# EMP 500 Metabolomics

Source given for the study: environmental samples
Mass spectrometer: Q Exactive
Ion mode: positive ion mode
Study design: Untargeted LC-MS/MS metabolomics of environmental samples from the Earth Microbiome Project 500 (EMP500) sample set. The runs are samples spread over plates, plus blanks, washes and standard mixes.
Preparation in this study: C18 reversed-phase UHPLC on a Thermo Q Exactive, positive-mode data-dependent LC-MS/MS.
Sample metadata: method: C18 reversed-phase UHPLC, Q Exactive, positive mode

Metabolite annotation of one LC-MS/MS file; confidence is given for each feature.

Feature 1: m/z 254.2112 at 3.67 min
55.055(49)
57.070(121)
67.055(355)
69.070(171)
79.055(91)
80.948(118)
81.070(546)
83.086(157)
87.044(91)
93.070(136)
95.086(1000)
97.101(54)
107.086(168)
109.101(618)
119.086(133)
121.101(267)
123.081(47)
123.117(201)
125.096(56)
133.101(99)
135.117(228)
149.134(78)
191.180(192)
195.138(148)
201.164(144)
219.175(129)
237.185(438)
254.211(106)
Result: Composition C15H28NO2+; not identified further.
Fragment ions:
55.055 C4H7+
57.070 C4H9+
67.055 C5H7+
69.070 C5H9+
79.055 C6H7+
81.070 C6H9+
83.086 C6H11+
87.044 C4H7O2+
93.070 C7H9+
95.086 C7H11+
97.101 C7H13+
107.086 C8H11+
109.101 C8H13+
119.086 C9H11+
121.101 C9H13+
123.081 C8H11O+
123.117 C9H15+
125.096 C8H13O+
133.101 C10H13+
135.117 C10H15+
191.180 C14H23+ (loss of CH5NO2)
195.138 C12H19O2+ (loss of C3H9N)
201.164 C15H21+ (loss of 2 H2O + NH3)
219.175 C15H23O+ (loss of H2O + NH3)
237.185 C15H25O2+ (loss of NH3)
254.211 precursor

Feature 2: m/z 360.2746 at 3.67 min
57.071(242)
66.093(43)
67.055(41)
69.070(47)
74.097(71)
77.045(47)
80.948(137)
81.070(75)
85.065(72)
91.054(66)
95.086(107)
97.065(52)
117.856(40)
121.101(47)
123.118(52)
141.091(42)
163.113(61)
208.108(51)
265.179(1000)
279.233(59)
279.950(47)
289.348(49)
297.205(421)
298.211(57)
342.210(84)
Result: Composition C19H38NO5+; not identified further.
Structure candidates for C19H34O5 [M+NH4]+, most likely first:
2,2,14,14-tetramethyl-8-oxopentadecanedioic acid, CC(C)(CCCCCC(=O)CCCCCC(C)(C)C(=O)O)C(=O)O 0.15
something else 0.85
Fragment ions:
57.071 C4H9+
67.055 C5H7+
69.070 C5H9+
74.097 C4H12N+
81.070 C6H9+
85.065 C5H9O+
91.054 C7H7+
95.086 C7H11+
97.065 C6H9O+
121.101 C9H13+
123.118 C9H15+
141.091 C8H13O2+
265.179 C16H25O3+ (loss of C3H13NO2)
279.233 C18H31O2+ (loss of CH7NO3)
297.205 C17H29O4+ (loss of C2H9NO)

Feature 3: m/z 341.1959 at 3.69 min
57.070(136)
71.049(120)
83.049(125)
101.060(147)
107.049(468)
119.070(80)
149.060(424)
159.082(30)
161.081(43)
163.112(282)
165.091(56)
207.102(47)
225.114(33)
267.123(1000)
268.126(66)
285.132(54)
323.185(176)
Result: Composition C18H29O6+; not identified further. Class: Benzene and substituted derivatives.
Fragment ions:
57.070 C4H9+
71.049 C4H7O+
83.049 C5H7O+
101.060 C5H9O2+
107.049 C7H7O+
119.070 C5H11O3+
149.060 C9H9O2+
161.081 C7H13O4+
163.112 C11H15O+
165.091 C10H13O2+
207.102 C12H15O3+
267.123 C14H19O5+ (loss of C4H10O)
285.132 C14H21O6+ (loss of C4H8)
323.185 C18H27O5+ (loss of H2O)

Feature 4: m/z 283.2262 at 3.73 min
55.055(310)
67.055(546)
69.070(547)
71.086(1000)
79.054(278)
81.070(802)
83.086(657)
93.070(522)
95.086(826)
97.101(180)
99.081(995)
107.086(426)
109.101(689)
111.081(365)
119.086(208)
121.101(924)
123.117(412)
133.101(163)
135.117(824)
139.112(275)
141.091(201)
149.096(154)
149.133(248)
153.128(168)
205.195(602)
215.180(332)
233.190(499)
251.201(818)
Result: Composition C17H31O3+; not identified further.
Fragment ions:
55.055 C4H7+
67.055 C5H7+
69.070 C5H9+
71.086 C5H11+
79.054 C6H7+
81.070 C6H9+
83.086 C6H11+
93.070 C7H9+
95.086 C7H11+
97.101 C7H13+
99.081 C6H11O+
107.086 C8H11+
109.101 C8H13+
111.081 C7H11O+
119.086 C9H11+
121.101 C9H13+
123.117 C9H15+
133.101 C10H13+
135.117 C10H15+
139.112 C9H15O+
141.091 C8H13O2+
149.096 C10H13O+
149.133 C11H17+
153.128 C10H17O+
205.195 C15H25+ (loss of C2H6O3)
215.180 C16H23+ (loss of CH8O3)
233.190 C16H25O+ (loss of CH6O2)
251.201 C16H27O2+ (loss of CH4O)

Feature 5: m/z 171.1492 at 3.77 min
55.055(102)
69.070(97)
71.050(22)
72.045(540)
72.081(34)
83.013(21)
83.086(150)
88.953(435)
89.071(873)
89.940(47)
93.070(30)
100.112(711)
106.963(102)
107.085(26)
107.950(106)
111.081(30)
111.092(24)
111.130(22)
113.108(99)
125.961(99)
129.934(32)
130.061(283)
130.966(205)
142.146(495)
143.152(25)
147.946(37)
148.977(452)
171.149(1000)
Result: Likely formula C9H18N2O ([M+H]+, ion C9H19N2O+).
Structure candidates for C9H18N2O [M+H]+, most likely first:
3-Cyclohexyl-1,1-dimethylurea, CN(C)C(=O)NC1CCCCC1 0.33
1-Cyclohexyl-3-ethylurea, CCNC(=O)NC1CCCCC1 0.04
something else 0.63
Fragment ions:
55.055 C4H7+
69.070 C5H9+
72.045 C3H6NO+ (loss of C6H13N)
83.086 C6H11+ (loss of C3H8N2O)
89.071 C3H9N2O+ (loss of C6H10)
100.112 C6H14N+ (loss of C3H5NO)
113.108 C6H13N2+ (loss of C3H6O)
171.149 precursor

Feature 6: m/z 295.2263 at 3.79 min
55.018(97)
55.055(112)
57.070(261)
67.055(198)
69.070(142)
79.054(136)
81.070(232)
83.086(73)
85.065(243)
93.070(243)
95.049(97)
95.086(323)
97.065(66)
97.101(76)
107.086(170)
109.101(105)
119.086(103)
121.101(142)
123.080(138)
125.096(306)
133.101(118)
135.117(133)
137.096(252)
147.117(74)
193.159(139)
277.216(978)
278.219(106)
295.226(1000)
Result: Composition C18H31O3+; not identified further.
Fragment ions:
55.018 C3H3O+
55.055 C4H7+
57.070 C4H9+
67.055 C5H7+
69.070 C5H9+
79.054 C6H7+
81.070 C6H9+
83.086 C6H11+
85.065 C5H9O+
93.070 C7H9+
95.049 C6H7O+
95.086 C7H11+
97.065 C6H9O+
97.101 C7H13+
107.086 C8H11+
109.101 C8H13+
119.086 C9H11+
121.101 C9H13+
123.080 C8H11O+
125.096 C8H13O+
133.101 C10H13+
135.117 C10H15+
137.096 C9H13O+
147.117 C11H15+
193.159 C13H21O+
277.216 C18H29O2+ (loss of H2O)
295.226 precursor

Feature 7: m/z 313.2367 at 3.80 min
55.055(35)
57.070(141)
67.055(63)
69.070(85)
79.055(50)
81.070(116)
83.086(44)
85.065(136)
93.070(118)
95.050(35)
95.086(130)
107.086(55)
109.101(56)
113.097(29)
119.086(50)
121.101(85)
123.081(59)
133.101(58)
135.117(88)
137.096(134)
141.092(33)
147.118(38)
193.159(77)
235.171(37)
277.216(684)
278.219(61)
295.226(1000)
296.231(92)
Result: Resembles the [M+H-H2O]+ spectrum of FA 18:2;O3 (m/z 311.2217); the precursor differs by +H2. Ion formula C18H33O4+. The link is tentative.
Fragment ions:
55.055 C4H7+
57.070 C4H9+
67.055 C5H7+
69.070 C5H9+
79.055 C6H7+
81.070 C6H9+
83.086 C6H11+
85.065 C5H9O+
93.070 C7H9+
95.050 C6H7O+
95.086 C7H11+
107.086 C8H11+
109.101 C8H13+
113.097 C7H13O+
119.086 C9H11+
121.101 C9H13+
123.081 C8H11O+
133.101 C10H13+
135.117 C10H15+
137.096 C9H13O+
147.118 C11H15+
235.171 C15H23O2+ (loss of C3H10O2)
277.216 C18H29O2+ (loss of 2 H2O)
295.226 C18H31O3+ (loss of H2O)

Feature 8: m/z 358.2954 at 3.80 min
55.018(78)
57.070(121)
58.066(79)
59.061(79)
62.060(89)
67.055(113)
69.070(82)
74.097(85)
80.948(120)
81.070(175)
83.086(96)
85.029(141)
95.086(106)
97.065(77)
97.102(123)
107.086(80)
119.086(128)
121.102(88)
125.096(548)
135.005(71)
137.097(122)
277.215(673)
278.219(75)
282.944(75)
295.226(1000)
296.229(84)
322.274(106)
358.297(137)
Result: Composition C20H40NO4+; not identified further.
Fragment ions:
55.018 C3H3O+
57.070 C4H9+
67.055 C5H7+
69.070 C5H9+
81.070 C6H9+
83.086 C6H11+
85.029 C4H5O2+
95.086 C7H11+
97.065 C6H9O+
97.102 C7H13+
107.086 C8H11+
119.086 C9H11+
121.102 C9H13+
125.096 C8H13O+
137.097 C9H13O+
277.215 C18H29O2+ (loss of C2H11NO2)
295.226 C18H31O3+ (loss of C2H9NO)
322.274 C20H36NO2+ (loss of 2 H2O)
358.297 precursor
